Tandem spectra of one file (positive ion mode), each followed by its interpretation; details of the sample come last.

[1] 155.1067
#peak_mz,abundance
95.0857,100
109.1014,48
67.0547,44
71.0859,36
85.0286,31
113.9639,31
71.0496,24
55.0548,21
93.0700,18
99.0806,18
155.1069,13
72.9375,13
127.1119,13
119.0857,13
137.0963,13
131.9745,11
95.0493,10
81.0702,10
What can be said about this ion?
The ion is C9H15O2+. Retention time: 169 s.
Peak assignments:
- 55.0548 = C4H7+ loss of C5H8O2
- 67.0547 = C5H7+ loss of C4H8O2
- 71.0496 = C4H7O+ loss of C5H8O
- 71.0859 = C5H11+ loss of C4H4O2
- 81.0702 = C6H9+ loss of C3H6O2
- 85.0286 = C4H5O2+ loss of C5H10
- 93.0700 = C7H9+ loss of C2H6O2
- 95.0493 = C6H7O+ loss of C3H8O
- 95.0857 = C7H11+ loss of C2H4O2
- 99.0806 = C6H11O+ loss of C3H4O
- 109.1014 = C8H13+ loss of CH2O2
- 119.0857 = C9H11+ loss of 2 H2O
- 127.1119 = C8H15O+ loss of CO
- 137.0963 = C9H13O+ loss of H2O
- 155.1069 = C9H15O2+ precursor

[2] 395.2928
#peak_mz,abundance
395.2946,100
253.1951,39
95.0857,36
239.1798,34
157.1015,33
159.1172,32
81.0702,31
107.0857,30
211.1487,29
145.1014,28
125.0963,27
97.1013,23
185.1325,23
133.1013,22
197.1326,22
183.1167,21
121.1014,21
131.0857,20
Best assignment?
The ion is C27H39O2+. Retention time: 170 s.
Peak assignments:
- 81.0702 = C6H9+
- 95.0857 = C7H11+
- 97.1013 = C7H13+
- 107.0857 = C8H11+
- 121.1014 = C9H13+
- 125.0963 = C8H13O+
- 131.0857 = C10H11+
- 133.1013 = C10H13+
- 145.1014 = C11H13+
- 157.1015 = C12H13+
- 159.1172 = C12H15+
- 183.1167 = C14H15+
- 185.1325 = C14H17+
- 197.1326 = C15H17+ loss of C12H22O2
- 211.1487 = C16H19+ loss of C11H20O2
- 239.1798 = C18H23+ loss of C9H16O2
- 253.1951 = C19H25+ loss of C8H14O2
- 395.2946 = C27H39O2+ precursor

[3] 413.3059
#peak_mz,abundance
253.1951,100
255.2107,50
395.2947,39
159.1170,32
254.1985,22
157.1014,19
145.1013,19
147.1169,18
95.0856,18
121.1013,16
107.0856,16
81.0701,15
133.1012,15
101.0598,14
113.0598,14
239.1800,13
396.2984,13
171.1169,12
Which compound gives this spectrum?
The ion is C27H41O3+. Class: Steroids and steroid derivatives. Retention time: 171 s.
Peak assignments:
- 81.0701 = C6H9+
- 95.0856 = C7H11+
- 101.0598 = C5H9O2+
- 107.0856 = C8H11+
- 113.0598 = C6H9O2+
- 121.1013 = C9H13+
- 133.1012 = C10H13+
- 145.1013 = C11H13+
- 147.1169 = C11H15+
- 157.1014 = C12H13+
- 159.1170 = C12H15+
- 171.1169 = C13H15+
- 239.1800 = C18H23+ loss of C9H18O3
- 253.1951 = C19H25+ loss of C8H16O3
- 255.2107 = C19H27+ loss of C8H14O3
- 395.2947 = C27H39O2+ loss of H2O

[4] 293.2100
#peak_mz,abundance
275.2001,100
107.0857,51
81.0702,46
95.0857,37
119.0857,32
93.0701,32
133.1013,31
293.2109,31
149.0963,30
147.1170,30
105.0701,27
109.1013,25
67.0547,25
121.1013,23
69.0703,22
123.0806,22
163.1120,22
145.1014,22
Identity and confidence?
The ion is C18H29O3+. Class: Fatty Acyls. Retention time: 171 s.
Peak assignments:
- 67.0547 = C5H7+
- 69.0703 = C5H9+
- 81.0702 = C6H9+
- 93.0701 = C7H9+
- 95.0857 = C7H11+ loss of C11H18O3
- 105.0701 = C8H9+ loss of C10H20O3
- 107.0857 = C8H11+ loss of C10H18O3
- 109.1013 = C8H13+ loss of C10H16O3
- 119.0857 = C9H11+ loss of C9H18O3
- 121.1013 = C9H13+ loss of C9H16O3
- 123.0806 = C8H11O+ loss of C10H18O2
- 133.1013 = C10H13+ loss of C8H16O3
- 145.1014 = C11H13+ loss of C7H16O3
- 147.1170 = C11H15+ loss of C7H14O3
- 149.0963 = C10H13O+ loss of C8H16O2
- 163.1120 = C11H15O+ loss of C7H14O2
- 275.2001 = C18H27O2+ loss of H2O
- 293.2109 = C18H29O3+ precursor

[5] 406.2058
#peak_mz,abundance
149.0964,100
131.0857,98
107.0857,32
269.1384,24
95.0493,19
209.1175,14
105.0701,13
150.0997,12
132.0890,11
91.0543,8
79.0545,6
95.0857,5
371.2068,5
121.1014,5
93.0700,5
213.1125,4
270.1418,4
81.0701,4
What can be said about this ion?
C18H32NO9+; most likely C18H28O9 as [M+NH4]+. No structure assigned. Retention time: 172 s.
Ranked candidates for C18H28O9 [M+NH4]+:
- 0.11 CC(=O)OCC(OC(C)=O)C1(C)CCC(C(C)(COC(C)=O)OC(C)=O)O1
- 0.89 not listed
Peak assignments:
- 79.0545 = C6H7+
- 81.0701 = C6H9+
- 91.0543 = C7H7+
- 93.0700 = C7H9+
- 95.0493 = C6H7O+
- 95.0857 = C7H11+
- 105.0701 = C8H9+
- 107.0857 = C8H11+
- 121.1014 = C9H13+
- 131.0857 = C10H11+
- 149.0964 = C10H13O+
- 209.1175 = C12H17O3+ loss of C6H15NO6
- 213.1125 = C11H17O4+ loss of C7H15NO5
- 269.1384 = C14H21O5+ loss of C4H11NO4

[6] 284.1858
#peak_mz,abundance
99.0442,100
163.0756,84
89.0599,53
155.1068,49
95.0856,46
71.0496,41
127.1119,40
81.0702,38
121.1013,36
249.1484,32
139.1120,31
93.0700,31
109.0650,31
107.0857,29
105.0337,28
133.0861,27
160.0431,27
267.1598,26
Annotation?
Best ion formula, uncertain: C15H26NO4+. Retention time: 174 s.
Peak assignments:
- 71.0496 = C4H7O+
- 81.0702 = C6H9+
- 93.0700 = C7H9+ loss of C8H17NO4
- 95.0856 = C7H11+ loss of C8H15NO4
- 99.0442 = C5H7O2+ loss of C10H19NO2
- 105.0337 = C7H5O+ loss of C8H21NO3
- 107.0857 = C8H11+ loss of C7H15NO4
- 109.0650 = C7H9O+ loss of C8H17NO3
- 121.1013 = C9H13+ loss of C6H13NO4
- 127.1119 = C8H15O+ loss of C7H11NO3
- 139.1120 = C9H15O+ loss of C6H11NO3
- 155.1068 = C9H15O2+ loss of C6H11NO2
- 249.1484 = C15H21O3+ loss of H2O + NH3
- 267.1598 = C15H23O4+ loss of NH3

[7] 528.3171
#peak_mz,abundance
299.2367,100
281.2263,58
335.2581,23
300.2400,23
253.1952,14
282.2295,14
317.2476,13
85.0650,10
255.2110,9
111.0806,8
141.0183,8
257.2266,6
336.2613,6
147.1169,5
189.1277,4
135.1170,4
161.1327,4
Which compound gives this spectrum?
C27H46NO9+; most likely C27H42O9 as [M+NH4]+. No structure assigned. Class: Steroids and steroid derivatives. Retention time: 174 s.
Peak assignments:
- 85.0650 = C5H9O+
- 111.0806 = C7H11O+
- 135.1170 = C10H15+
- 141.0183 = C6H5O4+
- 147.1169 = C11H15+
- 161.1327 = C12H17+
- 189.1277 = C13H17O+
- 253.1952 = C19H25+
- 255.2110 = C19H27+
- 257.2266 = C19H29+
- 281.2263 = C21H29+
- 299.2367 = C21H31O+
- 317.2476 = C21H33O2+
- 335.2581 = C21H35O3+ loss of C6H11NO6

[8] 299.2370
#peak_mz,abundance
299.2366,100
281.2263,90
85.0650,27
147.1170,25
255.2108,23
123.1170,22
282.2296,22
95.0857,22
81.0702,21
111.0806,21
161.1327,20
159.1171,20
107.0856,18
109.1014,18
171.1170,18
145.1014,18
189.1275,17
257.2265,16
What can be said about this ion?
The ion is C21H31O+. Class: Steroids and steroid derivatives. Retention time: 175 s.
Peak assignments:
- 81.0702 = C6H9+
- 85.0650 = C5H9O+
- 95.0857 = C7H11+
- 107.0856 = C8H11+ loss of C13H20O
- 109.1014 = C8H13+ loss of C13H18O
- 111.0806 = C7H11O+ loss of C14H20
- 123.1170 = C9H15+ loss of C12H16O
- 145.1014 = C11H13+ loss of C10H18O
- 147.1170 = C11H15+ loss of C10H16O
- 159.1171 = C12H15+ loss of C9H16O
- 161.1327 = C12H17+ loss of C9H14O
- 171.1170 = C13H15+ loss of C8H16O
- 189.1275 = C13H17O+ loss of C8H14
- 255.2108 = C19H27+ loss of C2H4O
- 257.2265 = C19H29+ loss of C2H2O
- 281.2263 = C21H29+ loss of H2O
- 299.2366 = C21H31O+ precursor

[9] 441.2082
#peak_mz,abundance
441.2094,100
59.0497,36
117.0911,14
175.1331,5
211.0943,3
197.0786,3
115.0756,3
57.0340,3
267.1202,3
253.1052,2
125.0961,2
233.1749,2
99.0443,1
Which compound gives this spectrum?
C20H34NaO9+; most likely C20H34O9 as [M+Na]+. No structure assigned. Retention time: 176 s.
Peak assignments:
- 57.0340 = C3H5O+
- 59.0497 = C3H7O+
- 99.0443 = C5H7O2+
- 115.0756 = C6H11O2+
- 117.0911 = C6H13O2+
- 125.0961 = C8H13O+
- 175.1331 = C9H19O3+
- 197.0786 = C8H14NaO4+
- 211.0943 = C9H16NaO4+
- 233.1749 = C12H25O4+
- 253.1052 = C11H18NaO5+ loss of C9H16O4
- 267.1202 = C12H20NaO5+ loss of C8H14O4
- 441.2094 = C20H34NaO9+ precursor

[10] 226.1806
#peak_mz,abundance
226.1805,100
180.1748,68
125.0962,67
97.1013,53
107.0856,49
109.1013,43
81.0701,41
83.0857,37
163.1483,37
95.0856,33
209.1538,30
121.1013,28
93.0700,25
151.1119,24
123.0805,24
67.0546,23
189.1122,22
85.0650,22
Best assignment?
The ion is C13H24NO2+. Retention time: 176 s.
Peak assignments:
- 67.0546 = C5H7+ loss of C8H17NO2
- 81.0701 = C6H9+ loss of C7H15NO2
- 83.0857 = C6H11+ loss of C7H13NO2
- 85.0650 = C5H9O+ loss of C8H15NO
- 93.0700 = C7H9+ loss of C6H15NO2
- 95.0856 = C7H11+ loss of C6H13NO2
- 97.1013 = C7H13+ loss of C6H11NO2
- 107.0856 = C8H11+ loss of C5H13NO2
- 109.1013 = C8H13+ loss of C5H11NO2
- 121.1013 = C9H13+ loss of C4H11NO2
- 123.0805 = C8H11O+ loss of C5H13NO
- 125.0962 = C8H13O+ loss of C5H11NO
- 151.1119 = C10H15O+ loss of C3H9NO
- 163.1483 = C12H19+ loss of CH5NO2
- 180.1748 = C12H22N+ loss of CH2O2
- 209.1538 = C13H21O2+ loss of NH3
- 226.1805 = C13H24NO2+ precursor

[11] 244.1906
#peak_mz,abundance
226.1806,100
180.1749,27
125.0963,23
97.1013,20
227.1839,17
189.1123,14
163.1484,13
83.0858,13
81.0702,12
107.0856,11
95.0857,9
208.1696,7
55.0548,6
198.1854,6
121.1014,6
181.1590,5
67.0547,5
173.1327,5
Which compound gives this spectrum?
C13H26NO3+; most likely C13H25NO3 as [M+H]+. No structure assigned. Class: Fatty Acyls. Retention time: 177 s.
Ranked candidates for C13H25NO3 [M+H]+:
- 0.21 13-amino-13-oxotridecanoic acid, NC(=O)CCCCCCCCCCCC(=O)O (in silico)
- 0.79 not listed
Peak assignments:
- 55.0548 = C4H7+ loss of C9H19NO3
- 67.0547 = C5H7+ loss of C8H19NO3
- 81.0702 = C6H9+ loss of C7H17NO3
- 83.0858 = C6H11+ loss of C7H15NO3
- 95.0857 = C7H11+ loss of C6H15NO3
- 97.1013 = C7H13+ loss of C6H13NO3
- 107.0856 = C8H11+ loss of C5H15NO3
- 121.1014 = C9H13+ loss of C4H13NO3
- 125.0963 = C8H13O+ loss of C5H13NO2
- 163.1484 = C12H19+ loss of CH7NO3
- 173.1327 = C13H17+ loss of H9NO3
- 180.1749 = C12H22N+ loss of CH2O2 + H2O
- 181.1590 = C12H21O+ loss of CH5NO2
- 198.1854 = C12H24NO+ loss of CH2O2
- 208.1696 = C13H22NO+ loss of 2 H2O
- 226.1806 = C13H24NO2+ loss of H2O

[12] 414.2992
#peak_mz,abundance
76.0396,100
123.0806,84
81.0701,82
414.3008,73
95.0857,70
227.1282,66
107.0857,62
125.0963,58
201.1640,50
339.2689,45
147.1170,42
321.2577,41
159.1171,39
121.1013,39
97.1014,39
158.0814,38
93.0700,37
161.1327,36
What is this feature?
The ion is C26H40NO3+. Class: Steroids and steroid derivatives. Retention time: 177 s.
Peak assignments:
- 76.0396 = C2H6NO2+
- 81.0701 = C6H9+
- 93.0700 = C7H9+
- 95.0857 = C7H11+
- 97.1014 = C7H13+
- 107.0857 = C8H11+
- 121.1013 = C9H13+
- 123.0806 = C8H11O+
- 125.0963 = C8H13O+
- 147.1170 = C11H15+
- 158.0814 = C7H12NO3+
- 159.1171 = C12H15+
- 161.1327 = C12H17+
- 201.1640 = C15H21+
- 321.2577 = C24H33+ loss of C2H7NO3
- 339.2689 = C24H35O+ loss of C2H5NO2
- 414.3008 = C26H40NO3+ precursor

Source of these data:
Species: Homo sapiens
Acquired on: Q Exactive
Run details: extract: ethanol-water (9:1); method: C18 reverse phase, positive ESI, Q Exactive; time: day 6; material: feces
